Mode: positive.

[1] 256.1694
59.050|7 = C3H7O+
71.086|2
81.070|3
89.060|6
93.070|2
95.086|4
105.034|5 = C7H5O+
123.081|2
133.086|4
163.076|16
165.070|2
167.086|100 = C13H11+ (loss of C4H11NO)
168.089|14
238.159|22 = C17H20N+ (loss of H2O)
239.149|3
239.163|6
256.170|3 = C17H22NO+ (precursor)
Assignment: Ion formula probably C17H22NO+. Estimated probability 0.89. RT 4.1 min.

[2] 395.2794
71.049|33 = C4H7O+
81.070|36 = C6H9+
85.065|33 = C5H9O+
93.070|39 = C7H9+
95.086|36 = C7H11+
99.044|28 = C5H7O2+
99.081|36 = C6H11O+
105.070|20 = C8H9+
107.086|58 = C8H11+
109.065|38 = C7H9O+
109.101|52 = C8H13+
119.086|27 = C9H11+
121.101|27 = C9H13+
123.081|31 = C8H11O+
125.096|100 = C8H13O+
127.076|20 = C7H11O2+
127.112|77 = C8H15O+
133.102|39 = C10H13+
135.081|26 = C9H11O+
137.097|21 = C9H13O+
145.101|25 = C11H13+
147.117|30 = C11H15+
149.096|29 = C10H13O+
151.112|23 = C10H15O+
155.107|47 = C9H15O2+
159.117|21 = C12H15+
163.112|27 = C11H15O+
165.128|43 = C11H17O+
173.133|29 = C13H17+
189.128|39 = C13H17O+
193.159|41 = C13H21O+
209.154|37 = C13H21O2+
221.154|33 = C14H21O2+
295.227|21 = C18H31O3+
359.258|25 = C23H35O3+ (loss of 2 H2O)
377.269|27 = C23H37O4+ (loss of H2O)
Assignment: Composition C23H39O5+; not identified further. Estimated probability 0.98. RT 4.1 min.

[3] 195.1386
55.055|11 = C4H7+
67.055|58 = C5H7+
69.070|17 = C5H9+
71.049|6 = C4H7O+
73.029|6 = C3H5O2+
79.054|27 = C6H7+
81.034|12 = C5H5O+
81.070|100 = C6H9+
82.073|6
83.049|10 = C5H7O+
83.086|17 = C6H11+
85.065|6 = C5H9O+
89.060|22
91.054|28 = C7H7+
93.070|66 = C7H9+
95.049|6 = C6H7O+
95.086|30 = C7H11+
97.065|12 = C6H9O+ (loss of C6H10O)
105.070|10 = C8H9+ (loss of C4H10O2)
107.086|33 = C8H11+ (loss of C4H8O2)
109.101|11 = C8H13+ (loss of C4H6O2)
111.081|8 = C7H11O+ (loss of C5H8O)
113.964|18
117.070|14 = C9H9+ (loss of C3H10O2)
121.101|16 = C9H13+ (loss of C3H6O2)
123.117|6 = C9H15+ (loss of C3H4O2)
131.086|16 = C10H11+ (loss of C2H8O2)
131.951|6
133.102|32 = C10H13+ (loss of C2H6O2)
134.105|5
135.081|6 = C9H11O+ (loss of C3H8O)
135.117|32 = C10H15+ (loss of C2H4O2)
149.133|30 = C11H17+ (loss of CH2O2)
159.117|21 = C12H15+ (loss of 2 H2O)
177.128|16 = C12H17O+ (loss of H2O)
195.139|28 = C12H19O2+ (precursor)
Assignment: Composition C12H19O2+; not identified further. Estimated probability 1.00. RT 4.1 min.

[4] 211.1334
55.055|10 = C4H7+
67.055|22 = C5H7+
69.070|11 = C5H9+
71.049|6 = C4H7O+
79.054|10 = C6H7+
81.034|19 = C5H5O+
81.070|37 = C6H9+
83.049|10 = C5H7O+
83.086|24 = C6H11+
85.065|6 = C5H9O+
91.054|10 = C7H7+
93.070|22 = C7H9+
95.049|12 = C6H7O+
95.086|28 = C7H11+
97.065|10 = C6H9O+
97.101|7 = C7H13+
99.044|9 = C5H7O2+
105.034|55 = C7H5O+
105.070|9 = C8H9+
107.086|19 = C8H11+
109.101|13 = C8H13+
111.081|7 = C7H11O+
119.086|13 = C9H11+ (loss of C3H8O3)
121.101|9 = C9H13+ (loss of C3H6O3)
133.102|18 = C10H13+ (loss of C2H6O3)
135.081|5 = C9H11O+ (loss of C3H8O2)
135.117|15 = C10H15+ (loss of C2H4O3)
147.117|7 = C11H15+ (loss of CH2O2 + H2O)
149.060|100 = C9H9O2+ (loss of C3H10O)
149.133|14 = C11H17+ (loss of CH2O3)
150.063|11
157.101|6 = C12H13+ (loss of 3 H2O)
159.117|8
175.148|13
193.123|14 = C12H17O2+ (loss of H2O)
211.133|6 = C12H19O3+ (precursor)
Assignment: Composition C12H19O3+; not identified further. Estimated probability 1.00. RT 4.1 min.

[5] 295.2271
55.055|30 = C4H7+
67.055|52 = C5H7+
69.070|36 = C5H9+
71.086|41 = C5H11+
79.054|33 = C6H7+
81.070|78 = C6H9+
83.086|38 = C6H11+
93.070|62 = C7H9+
95.049|24 = C6H7O+
95.086|72 = C7H11+
97.065|24 = C6H9O+
97.101|45 = C7H13+
99.080|34 = C6H11O+
105.070|30 = C8H9+
107.049|70 = C7H7O+
107.086|54 = C8H11+
109.101|43 = C8H13+
111.081|38 = C7H11O+
119.086|34 = C9H11+
121.101|57 = C9H13+
123.081|27 = C8H11O+
125.096|39 = C8H13O+
127.112|22 = C8H15O+
133.102|47 = C10H13+
135.117|33 = C10H15+
137.097|25 = C9H13O+
147.117|37 = C11H15+
149.133|35 = C11H17+
151.112|34 = C10H15O+
161.133|24 = C12H17+
163.075|22
165.128|33 = C11H17O+
259.205|22 = C18H27O+ (loss of 2 H2O)
277.216|100 = C18H29O2+ (loss of H2O)
278.220|23
295.227|56 = C18H31O3+ (precursor)
Assignment: Composition C18H31O3+; not identified further. Estimated probability 1.00. RT 4.1 min.

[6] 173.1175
55.055|5 = C4H7+
57.034|3
59.050|5 = C3H7O+
67.055|79 = C5H7+
68.058|4
69.070|2
71.050|2
72.081|2
81.070|10 = C6H9+ (loss of C3H8O3)
83.086|9 = C6H11+ (loss of C3H6O3)
85.065|4
86.097|4
87.044|4
90.903|2
91.054|4 = C7H7+ (loss of C2H10O3)
93.070|3
95.086|8 = C7H11+ (loss of C2H6O3)
100.112|23
101.116|6
109.101|100 = C8H13+ (loss of CH2O2 + H2O)
110.105|9
111.081|4 = C7H11O+ (loss of C2H6O2)
119.086|8 = C9H11+ (loss of 3 H2O)
122.020|5
128.107|2
128.144|11
131.086|2
131.930|3
132.004|3
137.097|5 = C9H13O+ (loss of 2 H2O)
149.941|4
150.015|5
155.107|6 = C9H15O2+ (loss of H2O)
173.118|9 = C9H17O3+ (precursor)
Assignment: Ion C9H17O3+, likely [M+H]+ of C9H16O3; structure open. Estimated probability 0.94. RT 4.2 min.

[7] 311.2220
55.055|31 = C4H7+
67.055|59 = C5H7+
71.049|37 = C4H7O+
71.086|53 = C5H11+
79.054|33 = C6H7+
81.070|79 = C6H9+
83.086|39 = C6H11+
85.065|34 = C5H9O+
93.070|64 = C7H9+
95.086|78 = C7H11+
97.065|43 = C6H9O+
97.101|45 = C7H13+
99.081|59 = C6H11O+
105.070|37 = C8H9+
107.086|84 = C8H11+
109.101|100 = C8H13+
111.081|38 = C7H11O+
119.086|47 = C9H11+
121.101|41 = C9H13+
123.081|47 = C8H11O+
125.096|65 = C8H13O+
127.112|37 = C8H15O+
133.102|33 = C10H13+
135.117|45 = C10H15+
137.097|58 = C9H13O+
138.092|39
139.112|46 = C9H15O+
147.117|34 = C11H15+
149.096|32 = C10H13O+
151.112|39 = C10H15O+
155.107|63 = C9H15O2+
193.159|38 = C13H21O+
275.201|50 = C18H27O2+ (loss of 2 H2O)
277.217|38
293.212|83 = C18H29O3+ (loss of H2O)
311.221|30 = C18H31O4+ (precursor)
Assignment: Composition C18H31O4+; not identified further. Estimated probability 1.00. RT 4.2 min.

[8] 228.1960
55.055|18 = C4H7+
67.055|29 = C5H7+
69.070|19 = C5H9+
71.049|6 = C4H7O+
81.070|45 = C6H9+
83.086|42 = C6H11+
85.065|6 = C5H9O+
91.054|5 = C7H7+
93.070|13 = C7H9+
95.049|11 = C6H7O+
95.086|100 = C7H11+
96.089|8
97.065|10 = C6H9O+
97.101|26 = C7H13+
105.070|6 = C8H9+
107.086|8 = C8H11+
109.101|61 = C8H13+
110.105|6
111.081|10 = C7H11O+
119.086|18 = C9H11+
121.101|6 = C9H13+
123.081|6 = C8H11O+
123.117|8 = C9H15+
133.102|22 = C10H13+ (loss of C3H13NO2)
135.117|7 = C10H15+ (loss of C3H11NO2)
137.096|8
147.117|13 = C11H15+ (loss of C2H11NO2)
149.133|8 = C11H17+ (loss of C2H9NO2)
151.112|10 = C10H15O+ (loss of C3H11NO)
151.148|11 = C11H19+ (loss of C2H7NO2)
175.148|65 = C13H19+ (loss of 2 H2O + NH3)
176.152|10
193.159|28 = C13H21O+ (loss of H2O + NH3)
211.170|7 = C13H23O2+ (loss of NH3)
212.066|4
228.196|11 = C13H26NO2+ (precursor)
Assignment: Composition C13H26NO2+; not identified further. Class: Fatty Acyls. Estimated probability 1.00. RT 4.2 min.

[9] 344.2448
67.055|21 = C5H7+
69.070|13 = C5H9+
71.086|15 = C5H11+
81.070|24 = C6H9+
83.086|16 = C6H11+
89.060|27
93.070|27 = C7H9+
95.086|37 = C7H11+
97.101|16 = C7H13+
99.044|14 = C5H7O2+
99.081|19 = C6H11O+
107.086|33 = C8H11+
109.101|23 = C8H13+
119.086|20 = C9H11+
121.102|26 = C9H13+
123.081|22 = C8H11O+
125.096|30 = C8H13O+
133.086|21
133.102|16 = C10H13+
137.096|14 = C9H13O+
145.101|15 = C11H13+
147.117|18 = C11H15+
149.096|18 = C10H13O+
151.112|14 = C10H15O+
163.112|13 = C11H15O+
167.107|14 = C10H15O2+
175.112|13 = C12H15O+
240.232|100 = C15H30NO+
241.236|25
263.201|29 = C17H27O2+ (loss of CH7NO3)
273.185|28 = C18H25O2+ (loss of H9NO3)
275.201|15
291.196|87 = C18H27O3+ (loss of 2 H2O + NH3)
292.199|18
293.212|32
309.206|20 = C18H29O4+ (loss of H2O + NH3)
Assignment: Composition C18H34NO5+; not identified further. Estimated probability 0.98. RT 4.2 min.

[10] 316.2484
57.070|20 = C4H9+
67.055|19 = C5H7+
71.086|19 = C5H11+
81.070|37 = C6H9+
83.086|40 = C6H11+
91.055|22 = C7H7+
93.070|100 = C7H9+
95.086|51 = C7H11+
97.065|31 = C6H9O+
97.101|14 = C7H13+
99.044|32 = C5H7O2+
107.086|45 = C8H11+
109.065|20 = C7H9O+
109.102|21 = C8H13+
111.044|22 = C6H7O2+
111.081|68 = C7H11O+
119.086|23 = C9H11+
121.101|37 = C9H13+
123.081|27 = C8H11O+
125.096|36 = C8H13O+
127.076|15 = C7H11O2+
133.102|22 = C10H13+
137.097|17 = C9H13O+
139.113|24 = C9H15O+
141.128|17 = C9H17O+
147.117|26 = C11H15+
149.060|28 = C9H9O2+
155.107|16 = C9H15O2+
169.122|20 = C10H17O2+
177.164|18
181.123|19
190.123|16
263.201|19 = C17H27O2+ (loss of 2 H2O + NH3)
281.176|24
281.212|25 = C17H29O3+ (loss of H2O + NH3)
299.258|16
Assignment: Ion C17H34NO4+, likely [M+NH4]+ of C17H30O4; structure open. Estimated probability 0.92. RT 4.2 min.

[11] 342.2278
67.055|16 = C5H7+
81.070|16 = C6H9+
89.060|20
93.070|21 = C7H9+
95.086|27 = C7H11+
99.044|12 = C5H7O2+
99.081|13 = C6H11O+
105.070|13 = C8H9+
107.086|20 = C8H11+
109.065|12 = C7H9O+
109.101|25 = C8H13+
111.081|11 = C7H11O+
119.086|16 = C9H11+
121.102|19 = C9H13+
123.081|14 = C8H11O+
125.097|15 = C8H13O+
133.086|13
137.097|21 = C9H13O+
145.101|12 = C11H13+
149.096|13 = C10H13O+
152.107|14 = C9H14NO+
153.091|11 = C9H13O2+
155.107|13 = C9H15O2+
159.117|11 = C12H15+
163.075|20 = C10H11O2+
170.118|29 = C9H16NO2+
172.133|13 = C9H18NO2+
240.232|100 = C15H30NO+
261.185|10 = C17H25O2+ (loss of CH7NO3)
271.170|20 = C18H23O2+ (loss of H9NO3)
289.180|50 = C18H25O3+ (loss of 2 H2O + NH3)
290.183|14
291.196|34
298.238|15 = C17H32NO3+ (loss of CO2)
307.190|19 = C18H27O4+ (loss of H2O + NH3)
342.228|40 = C18H32NO5+ (precursor)
Assignment: Composition C18H32NO5+; not identified further. Estimated probability 0.99. RT 4.2 min.

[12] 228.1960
55.055|17 = C4H7+
57.070|7 = C4H9+
67.055|26 = C5H7+
69.070|20 = C5H9+
71.049|7 = C4H7O+
81.070|46 = C6H9+
83.086|37 = C6H11+
85.065|8 = C5H9O+
93.070|13 = C7H9+
95.086|100 = C7H11+
96.089|11
97.065|12 = C6H9O+
97.101|30 = C7H13+
107.086|9 = C8H11+
109.065|7 = C7H9O+
109.101|83 = C8H13+
110.105|8
111.081|16 = C7H11O+
119.086|20 = C9H11+
121.101|11 = C9H13+
123.081|9 = C8H11O+
125.096|8 = C8H13O+
133.102|27 = C10H13+ (loss of C3H13NO2)
135.117|8 = C10H15+ (loss of C3H11NO2)
137.096|8
147.117|15 = C11H15+ (loss of C2H11NO2)
149.060|25
149.133|7 = C11H17+ (loss of C2H9NO2)
151.112|11 = C10H15O+ (loss of C3H11NO)
151.148|8 = C11H19+ (loss of C2H7NO2)
175.148|54 = C13H19+ (loss of 2 H2O + NH3)
176.152|9
193.159|27 = C13H21O+ (loss of H2O + NH3)
211.170|8 = C13H23O2+ (loss of NH3)
212.066|9
228.196|12 = C13H26NO2+ (precursor)
Assignment: Composition C13H26NO2+; not identified further. Class: Fatty Acyls. Estimated probability 1.00. RT 4.4 min.

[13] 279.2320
55.055|11 = C4H7+
57.070|47 = C4H9+
67.055|64 = C5H7+
69.070|27 = C5H9+
71.086|8 = C5H11+
79.054|13 = C6H7+
81.070|100 = C6H9+
83.086|17 = C6H11+
93.070|29 = C7H9+
95.086|92 = C7H11+
97.101|8 = C7H13+
105.070|13 = C8H9+
107.086|24 = C8H11+
109.101|46 = C8H13+
113.096|9 = C7H13O+
119.086|11 = C9H11+
121.101|34 = C9H13+
123.117|21 = C9H15+
125.060|9 = C7H9O2+
127.112|21 = C8H15O+
131.086|10 = C10H11+
133.102|15 = C10H13+
135.117|28 = C10H15+
137.133|14 = C10H17+
145.101|10 = C11H13+
147.117|14 = C11H15+
149.133|14 = C11H17+
153.128|10 = C10H17O+
159.117|12
161.133|7 = C12H17+
163.112|11 = C11H15O+
173.133|11
175.148|14 = C13H19+
243.211|10 = C18H27+ (loss of 2 H2O)
261.221|15 = C18H29O+ (loss of H2O)
279.232|38 = C18H31O2+ (precursor)
Assignment: Composition C18H31O2+; not identified further. Class: Fatty Acyls. Estimated probability 1.00. RT 4.5 min.

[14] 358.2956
55.055|14 = C4H7+
71.086|13 = C5H11+
81.070|33 = C6H9+
93.070|25 = C7H9+
95.086|41 = C7H11+
97.065|16 = C6H9O+
97.101|25 = C7H13+
99.044|29 = C5H7O2+
99.080|20 = C6H11O+
107.086|44 = C8H11+
109.065|14 = C7H9O+
109.101|33 = C8H13+
119.086|20 = C9H11+
121.101|36 = C9H13+
123.081|19 = C8H11O+
125.096|44 = C8H13O+
133.102|18 = C10H13+
135.081|16 = C9H11O+
135.117|18 = C10H15+
137.097|20 = C9H13O+
137.133|14 = C10H17+
139.112|15 = C9H15O+
147.117|13 = C11H15+
149.133|18 = C11H17+
151.112|17 = C10H15O+
153.092|26 = C9H13O2+
155.107|20 = C9H15O2+
161.096|15 = C11H13O+
163.075|26 = C10H11O2+
171.102|14 = C9H15O3+
177.164|100 = C13H21+
178.167|15
209.118|16
277.216|42 = C18H29O2+ (loss of C2H11NO2)
291.118|18
295.226|24 = C18H31O3+ (loss of C2H9NO)
Assignment: Ion formula probably C20H40NO4+. Estimated probability 0.78. RT 4.5 min.

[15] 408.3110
69.070|32 = C5H9+
81.070|16 = C6H9+
83.086|15 = C6H11+
85.065|15 = C5H9O+
89.060|21
93.070|15 = C7H9+
95.086|27 = C7H11+
97.101|13 = C7H13+
105.070|13 = C8H9+
107.086|25 = C8H11+
109.101|21 = C8H13+
119.086|15 = C9H11+
121.101|16 = C9H13+
133.102|24 = C10H13+
135.117|13 = C10H15+
145.101|19 = C11H13+
147.117|20 = C11H15+
149.096|14 = C10H13O+
159.117|15 = C12H15+
161.133|21 = C12H17+
195.124|21
201.165|15 = C15H21+
215.180|23 = C16H23+
245.154|12
309.258|54 = C23H33+ (loss of CH9NO4)
310.261|14
319.242|17 = C24H31+ (loss of H11NO4)
327.268|71 = C23H35O+ (loss of CH7NO3)
328.272|29
337.252|45 = C24H33O+ (loss of H9NO3)
338.256|17
355.263|100 = C24H35O2+ (loss of 2 H2O + NH3)
356.267|33
373.274|97 = C24H37O3+ (loss of H2O + NH3)
374.278|27
391.283|25
Assignment: Composition C24H42NO4+; not identified further. Class: Steroids and steroid derivatives. Estimated probability 1.00. RT 4.5 min.

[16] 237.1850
59.050|57 = C3H7O+
67.055|14 = C5H7+
69.034|12 = C4H5O+
69.070|11 = C5H9+
71.049|24 = C4H7O+
81.070|33 = C6H9+
87.044|12 = C4H7O2+
89.060|35
93.070|20 = C7H9+
95.086|32 = C7H11+
99.081|13 = C6H11O+
105.034|100 = C7H5O+
105.070|11 = C8H9+
107.086|23 = C8H11+
109.065|23 = C7H9O+
109.101|28 = C8H13+
119.086|20 = C9H11+
121.065|17 = C8H9O+
121.101|20 = C9H13+
123.081|22 = C8H11O+
125.096|11 = C8H13O+
127.112|49 = C8H15O+
133.086|16
133.101|29 = C10H13+
135.081|12 = C9H11O+
135.117|13 = C10H15+
145.101|19
147.117|12 = C11H15+ (loss of C4H10O2)
151.112|56 = C10H15O+ (loss of C5H10O)
155.107|13 = C9H15O2+ (loss of C6H10)
159.117|14 = C12H15+ (loss of C3H10O2)
163.075|96
179.107|12 = C11H15O2+ (loss of C4H10)
201.165|12 = C15H21+ (loss of 2 H2O)
221.154|12 = C14H21O2+ (loss of CH4)
237.185|12 = C15H25O2+ (precursor)
Assignment: Ion C15H25O2+, likely [M+H]+ of C15H24O2; structure open. Estimated probability 0.93. RT 4.5 min.

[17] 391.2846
57.070|10 = C4H9+
71.086|16 = C5H11+
81.070|8 = C6H9+
93.070|6 = C7H9+
95.086|8 = C7H11+
105.070|6 = C8H9+
107.086|9 = C8H11+
109.101|6 = C8H13+
119.086|6 = C9H11+
121.101|7 = C9H13+
131.086|4 = C10H11+
133.102|8 = C10H13+
135.117|7 = C10H15+
145.101|8 = C11H13+
147.117|13 = C11H15+
149.024|100 = C8H5O3+
149.133|6 = C11H17+
150.027|7
159.117|7 = C12H15+
161.133|14 = C12H17+
167.034|9 = C8H7O4+
199.149|8 = C15H19+
201.164|7 = C15H21+
213.164|5 = C16H21+
215.180|14 = C16H23+
309.258|22 = C23H33+ (loss of CH6O4)
310.261|6
319.242|6 = C24H31+ (loss of H8O4)
327.269|27 = C23H35O+ (loss of CH2O2 + H2O)
328.272|8
337.253|14 = C24H33O+ (loss of 3 H2O)
338.256|6
355.263|36 = C24H35O2+ (loss of 2 H2O)
356.267|12
373.274|19 = C24H37O3+ (loss of H2O)
374.277|6
Assignment: Composition C24H39O4+; not identified further. Class: Steroids and steroid derivatives. Estimated probability 1.00. RT 4.5 min.

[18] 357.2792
57.070|15 = C4H9+
59.050|18 = C3H7O+
67.055|16 = C5H7+
69.070|21 = C5H9+
81.070|38 = C6H9+
83.086|16 = C6H11+
85.065|18 = C5H9O+
93.070|44 = C7H9+
95.086|59 = C7H11+
107.086|26 = C8H11+
109.102|35 = C8H13+
111.081|16 = C7H11O+
119.086|23 = C9H11+
121.101|42 = C9H13+
123.081|20 = C8H11O+
125.096|17 = C8H13O+
133.102|25 = C10H13+
135.117|49 = C10H15+
137.096|35 = C9H13O+
147.117|28 = C11H15+
149.133|25 = C11H17+
161.133|26 = C12H17+
163.111|17 = C11H15O+
169.086|17
175.149|21 = C13H19+
177.128|15 = C12H17O+
177.164|28 = C13H21+
187.097|19
221.154|19 = C14H21O2+
261.185|19 = C17H25O2+ (loss of C7H12)
277.216|76 = C18H29O2+ (loss of C6H8)
287.201|20 = C19H27O2+ (loss of C5H10)
295.227|38
305.211|28
323.222|20
357.279|100 = C24H37O2+ (precursor)
Assignment: Composition C24H37O2+; not identified further. Class: Steroids and steroid derivatives. Estimated probability 0.99. RT 4.6 min.

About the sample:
Species: Homo sapiens
Instrument: Q Exactive
Study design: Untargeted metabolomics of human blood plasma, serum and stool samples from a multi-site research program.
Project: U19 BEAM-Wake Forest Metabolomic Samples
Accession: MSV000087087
